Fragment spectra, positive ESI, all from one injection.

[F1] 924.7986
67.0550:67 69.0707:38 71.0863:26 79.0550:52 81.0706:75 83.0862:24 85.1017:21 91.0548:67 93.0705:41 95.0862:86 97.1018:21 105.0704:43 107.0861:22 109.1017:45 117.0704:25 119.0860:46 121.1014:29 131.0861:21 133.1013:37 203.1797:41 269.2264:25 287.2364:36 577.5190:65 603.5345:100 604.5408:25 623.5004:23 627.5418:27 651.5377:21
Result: [M+NH4]+ of TG 56:6, C59H102O6 (rule-based lipid annotation). Observed at 989 s.
Peaks: 651.5377: C43H71O4+; 627.5418: C41H71O4+; 603.5345: C39H71O4+; 577.5190: C37H69O4+; 287.2364: C20H31O+; 269.2264: C20H29+; 203.1797: C15H23+; 133.1013: C10H13+; 131.0861: C10H11+; 121.1014: C9H13+; 119.0860: C9H11+; 117.0704: C9H9+; 109.1017: C8H13+; 107.0861: C8H11+; 105.0704: C8H9+; 97.1018: C7H13+; 95.0862: C7H11+; 93.0705: C7H9+; 91.0548: C7H7+; 85.1017: C6H13+; 83.0862: C6H11+; 81.0706: C6H9+; 79.0550: C6H7+; 71.0863: C5H11+; 69.0707: C5H9+; 67.0550: C5H7+

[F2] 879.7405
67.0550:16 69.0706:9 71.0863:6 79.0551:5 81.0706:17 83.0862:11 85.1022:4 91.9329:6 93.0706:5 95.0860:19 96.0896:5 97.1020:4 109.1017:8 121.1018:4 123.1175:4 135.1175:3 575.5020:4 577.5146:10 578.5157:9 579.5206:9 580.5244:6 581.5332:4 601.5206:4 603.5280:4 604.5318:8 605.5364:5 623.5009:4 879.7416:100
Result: Ion C55H100NaO6+, likely [M+Na]+ of C55H100O6; structure open. (p = 0.92). Observed at 989 s.
Peaks: 879.7416: precursor; 623.5009: C39H68NaO4+; 579.5206: C40H67O2+; 135.1175: C10H15+; 123.1175: C9H15+; 121.1018: C9H13+; 109.1017: C8H13+; 97.1020: C7H13+; 95.0860: C7H11+; 93.0706: C7H9+; 85.1022: C6H13+; 83.0862: C6H11+; 81.0706: C6H9+; 79.0551: C6H7+; 71.0863: C5H11+; 69.0706: C5H9+; 67.0550: C5H7+

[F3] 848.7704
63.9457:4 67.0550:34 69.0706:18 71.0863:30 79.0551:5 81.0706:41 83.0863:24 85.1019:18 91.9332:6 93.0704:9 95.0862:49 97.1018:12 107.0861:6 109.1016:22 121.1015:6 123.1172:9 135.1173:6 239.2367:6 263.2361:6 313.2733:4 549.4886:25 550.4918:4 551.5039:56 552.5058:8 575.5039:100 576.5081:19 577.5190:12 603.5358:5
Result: [M+NH4]+ of TG 50:2, C53H98O6 (rule-based lipid annotation). Observed at 990 s.
Peaks: 603.5358: C39H71O4+; 577.5190: C37H69O4+; 575.5039: C37H67O4+; 551.5039: C35H67O4+; 549.4886: C35H65O4+; 313.2733: C19H37O3+; 239.2367: C16H31O+; 135.1173: C10H15+; 123.1172: C9H15+; 121.1015: C9H13+; 109.1016: C8H13+; 107.0861: C8H11+; 97.1018: C7H13+; 95.0862: C7H11+; 93.0704: C7H9+; 85.1019: C6H13+; 83.0863: C6H11+; 81.0706: C6H9+; 79.0551: C6H7+; 71.0863: C5H11+; 69.0706: C5H9+; 67.0550: C5H7+

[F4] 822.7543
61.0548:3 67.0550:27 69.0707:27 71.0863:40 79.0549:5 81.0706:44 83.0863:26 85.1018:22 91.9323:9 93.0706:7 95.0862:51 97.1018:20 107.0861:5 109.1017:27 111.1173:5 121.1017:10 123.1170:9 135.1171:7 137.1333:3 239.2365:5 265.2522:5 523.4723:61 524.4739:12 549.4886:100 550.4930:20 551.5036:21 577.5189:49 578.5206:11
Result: triacylglycerol; TG 48:1; C51H96O6; [M+NH4]+. Observed at 991 s.
Peaks: 577.5189: C37H69O4+; 551.5036: C35H67O4+; 549.4886: C35H65O4+; 523.4723: C33H63O4+; 265.2522: C18H33O+; 239.2365: C16H31O+; 135.1171: C10H15+; 123.1170: C9H15+; 121.1017: C9H13+; 111.1173: C8H15+; 109.1017: C8H13+; 107.0861: C8H11+; 97.1018: C7H13+; 95.0862: C7H11+; 93.0706: C7H9+; 85.1018: C6H13+; 83.0863: C6H11+; 81.0706: C6H9+; 79.0549: C6H7+; 71.0863: C5H11+; 69.0707: C5H9+; 67.0550: C5H7+

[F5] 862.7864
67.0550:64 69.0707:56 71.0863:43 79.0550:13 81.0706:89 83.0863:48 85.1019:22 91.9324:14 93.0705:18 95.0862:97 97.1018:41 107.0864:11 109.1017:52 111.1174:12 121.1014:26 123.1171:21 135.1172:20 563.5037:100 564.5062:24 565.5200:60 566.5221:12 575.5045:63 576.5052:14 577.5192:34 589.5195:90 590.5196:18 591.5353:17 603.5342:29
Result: triacylglycerol; TG 51:2; C54H100O6; [M+NH4]+. Sum composition; the individual chains are not resolved. Observed at 993 s.
Peaks: 603.5342: C39H71O4+; 591.5353: C38H71O4+; 590.5196: C37H68NO4+; 589.5195: C38H69O4+; 577.5192: C37H69O4+; 575.5045: C37H67O4+; 565.5200: C36H69O4+; 563.5037: C36H67O4+; 135.1172: C10H15+; 123.1171: C9H15+; 121.1014: C9H13+; 111.1174: C8H15+; 109.1017: C8H13+; 107.0864: C8H11+; 97.1018: C7H13+; 95.0862: C7H11+; 93.0705: C7H9+; 85.1019: C6H13+; 83.0863: C6H11+; 81.0706: C6H9+; 79.0550: C6H7+; 71.0863: C5H11+; 69.0707: C5H9+; 67.0550: C5H7+

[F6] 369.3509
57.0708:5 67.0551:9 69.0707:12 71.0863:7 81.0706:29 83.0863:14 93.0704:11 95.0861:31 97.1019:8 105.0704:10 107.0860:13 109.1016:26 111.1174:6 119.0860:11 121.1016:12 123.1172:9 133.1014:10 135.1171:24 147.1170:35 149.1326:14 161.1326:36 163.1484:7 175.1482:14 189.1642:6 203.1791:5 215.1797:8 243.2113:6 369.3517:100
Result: The ion is C27H45+. Possibly formed in the source. (p = 1.00). Observed at 994 s.
Peaks: 369.3517: precursor; 243.2113: C18H27+; 215.1797: C16H23+; 203.1791: C15H23+; 189.1642: C14H21+; 175.1482: C13H19+; 163.1484: C12H19+; 161.1326: C12H17+; 149.1326: C11H17+; 147.1170: C11H15+; 135.1171: C10H15+; 133.1014: C10H13+; 123.1172: C9H15+; 121.1016: C9H13+; 119.0860: C9H11+; 111.1174: C8H15+; 109.1016: C8H13+; 107.0860: C8H11+; 105.0704: C8H9+; 97.1019: C7H13+; 95.0861: C7H11+; 93.0704: C7H9+; 83.0863: C6H11+; 81.0706: C6H9+; 71.0863: C5H11+; 69.0707: C5H9+; 67.0551: C5H7+; 57.0708: C4H9+

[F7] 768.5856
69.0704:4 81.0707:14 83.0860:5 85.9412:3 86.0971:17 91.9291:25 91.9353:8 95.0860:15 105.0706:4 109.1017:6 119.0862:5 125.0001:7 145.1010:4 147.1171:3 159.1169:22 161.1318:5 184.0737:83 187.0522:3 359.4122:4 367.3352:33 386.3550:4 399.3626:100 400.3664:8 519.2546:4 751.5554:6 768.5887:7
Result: Level 3: PC O-36:4 | C44H82NO7P | [M+H]+. Observed at 995 s.
Peaks: 768.5887: precursor; 399.3626: C28H47O+; 367.3352: C27H43+; 184.0737: C5H15NO4P+; 159.1169: C12H15+; 145.1010: C11H13+; 125.0001: C2H6O4P+; 119.0862: C9H11+; 109.1017: C8H13+; 95.0860: C7H11+; 86.0971: C5H12N+; 83.0860: C6H11+; 81.0707: C6H9+

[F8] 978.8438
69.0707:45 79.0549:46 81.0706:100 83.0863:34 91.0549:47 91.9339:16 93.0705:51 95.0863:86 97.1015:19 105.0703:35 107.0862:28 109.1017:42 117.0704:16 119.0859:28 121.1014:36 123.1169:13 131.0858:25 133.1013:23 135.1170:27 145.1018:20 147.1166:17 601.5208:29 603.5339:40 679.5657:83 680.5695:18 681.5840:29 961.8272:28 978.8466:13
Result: [M+NH4]+ of TG 60:7, C63H108O6 (rule-based lipid annotation). Observed at 996 s.
Peaks: 978.8466: precursor; 961.8272: C63H109O6+; 681.5840: C45H77O4+; 679.5657: C45H75O4+; 603.5339: C39H71O4+; 601.5208: C39H69O4+; 147.1166: C11H15+; 145.1018: C11H13+; 135.1170: C10H15+; 133.1013: C10H13+; 131.0858: C10H11+; 123.1169: C9H15+; 121.1014: C9H13+; 119.0859: C9H11+; 117.0704: C9H9+; 109.1017: C8H13+; 107.0862: C8H11+; 105.0703: C8H9+; 97.1015: C7H13+; 95.0863: C7H11+; 93.0705: C7H9+; 91.0549: C7H7+; 83.0863: C6H11+; 81.0706: C6H9+; 79.0549: C6H7+; 69.0707: C5H9+

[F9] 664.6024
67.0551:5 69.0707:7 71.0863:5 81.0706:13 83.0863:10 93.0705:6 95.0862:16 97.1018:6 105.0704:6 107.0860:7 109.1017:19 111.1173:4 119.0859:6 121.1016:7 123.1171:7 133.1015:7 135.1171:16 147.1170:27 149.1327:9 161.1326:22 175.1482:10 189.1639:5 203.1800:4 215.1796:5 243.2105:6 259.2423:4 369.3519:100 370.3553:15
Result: cholesteryl ester; CE 18:3; C45H74O2; [M+NH4]+. Observed at 997 s.
Peaks: 369.3519: C27H45+; 243.2105: C18H27+; 215.1796: C16H23+; 203.1800: C15H23+; 189.1639: C14H21+; 175.1482: C13H19+; 161.1326: C12H17+; 149.1327: C11H17+; 147.1170: C11H15+; 135.1171: C10H15+; 133.1015: C10H13+; 123.1171: C9H15+; 121.1016: C9H13+; 119.0859: C9H11+; 111.1173: C8H15+; 109.1017: C8H13+; 107.0860: C8H11+; 105.0704: C8H9+; 97.1018: C7H13+; 95.0862: C7H11+; 93.0705: C7H9+; 83.0863: C6H11+; 81.0706: C6H9+; 71.0863: C5H11+; 69.0707: C5H9+; 67.0551: C5H7+

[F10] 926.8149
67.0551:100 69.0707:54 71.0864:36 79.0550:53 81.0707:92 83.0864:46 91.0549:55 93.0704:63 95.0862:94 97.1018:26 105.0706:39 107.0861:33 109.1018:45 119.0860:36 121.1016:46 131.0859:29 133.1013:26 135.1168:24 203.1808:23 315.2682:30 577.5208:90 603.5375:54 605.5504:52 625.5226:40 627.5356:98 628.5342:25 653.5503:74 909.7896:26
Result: The ion is C59H108NO6+. Likely class: Glycerolipids. (p = 1.00). Observed at 998 s.
Peaks: 909.7896: C59H105O6+; 653.5503: C43H73O4+; 628.5342: C40H70NO4+; 627.5356: C41H71O4+; 625.5226: C41H69O4+; 605.5504: C39H73O4+; 603.5375: C39H71O4+; 577.5208: C37H69O4+; 315.2682: C22H35O+; 203.1808: C15H23+; 135.1168: C10H15+; 133.1013: C10H13+; 131.0859: C10H11+; 121.1016: C9H13+; 119.0860: C9H11+; 109.1018: C8H13+; 107.0861: C8H11+; 105.0706: C8H9+; 97.1018: C7H13+; 95.0862: C7H11+; 93.0704: C7H9+; 91.0549: C7H7+; 83.0864: C6H11+; 81.0707: C6H9+; 79.0550: C6H7+; 71.0864: C5H11+; 69.0707: C5H9+; 67.0551: C5H7+

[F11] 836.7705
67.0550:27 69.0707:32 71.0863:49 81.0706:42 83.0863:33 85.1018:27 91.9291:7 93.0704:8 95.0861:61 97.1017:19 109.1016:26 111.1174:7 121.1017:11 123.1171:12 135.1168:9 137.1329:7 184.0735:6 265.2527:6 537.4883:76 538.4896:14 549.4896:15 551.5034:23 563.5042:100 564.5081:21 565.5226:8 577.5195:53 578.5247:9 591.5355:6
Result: Level 3: TG 49:1 | C52H98O6 | [M+NH4]+. Observed at 999 s.
Peaks: 591.5355: C38H71O4+; 577.5195: C37H69O4+; 565.5226: C36H69O4+; 563.5042: C36H67O4+; 551.5034: C35H67O4+; 549.4896: C35H65O4+; 537.4883: C34H65O4+; 265.2527: C18H33O+; 137.1329: C10H17+; 135.1168: C10H15+; 123.1171: C9H15+; 121.1017: C9H13+; 111.1174: C8H15+; 109.1016: C8H13+; 97.1017: C7H13+; 95.0861: C7H11+; 93.0704: C7H9+; 85.1018: C6H13+; 83.0863: C6H11+; 81.0706: C6H9+; 71.0863: C5H11+; 69.0707: C5H9+; 67.0550: C5H7+

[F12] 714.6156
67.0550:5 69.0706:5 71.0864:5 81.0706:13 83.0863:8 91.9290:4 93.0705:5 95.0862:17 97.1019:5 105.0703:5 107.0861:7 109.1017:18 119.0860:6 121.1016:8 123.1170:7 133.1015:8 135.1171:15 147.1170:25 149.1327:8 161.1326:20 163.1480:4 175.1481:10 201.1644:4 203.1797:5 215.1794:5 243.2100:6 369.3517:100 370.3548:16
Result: Lipid: CE 22:6 (C49H76O2, [M+NH4]+). Observed at 1000 s.
Peaks: 369.3517: C27H45+; 215.1794: C16H23+; 203.1797: C15H23+; 175.1481: C13H19+; 163.1480: C12H19+; 161.1326: C12H17+; 149.1327: C11H17+; 147.1170: C11H15+; 135.1171: C10H15+; 133.1015: C10H13+; 123.1170: C9H15+; 121.1016: C9H13+; 119.0860: C9H11+; 109.1017: C8H13+; 107.0861: C8H11+; 105.0703: C8H9+; 97.1019: C7H13+; 95.0862: C7H11+; 93.0705: C7H9+; 83.0863: C6H11+; 81.0706: C6H9+; 71.0864: C5H11+; 69.0706: C5H9+; 67.0550: C5H7+

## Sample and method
Species: Homo sapiens
Instrument: Q-Exactive
Preparation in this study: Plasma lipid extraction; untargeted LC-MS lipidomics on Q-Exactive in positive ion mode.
Material: plasma
Method: positive mode LC-MS, Q-Exactive
Clinical group: early-stage lung cancer
Data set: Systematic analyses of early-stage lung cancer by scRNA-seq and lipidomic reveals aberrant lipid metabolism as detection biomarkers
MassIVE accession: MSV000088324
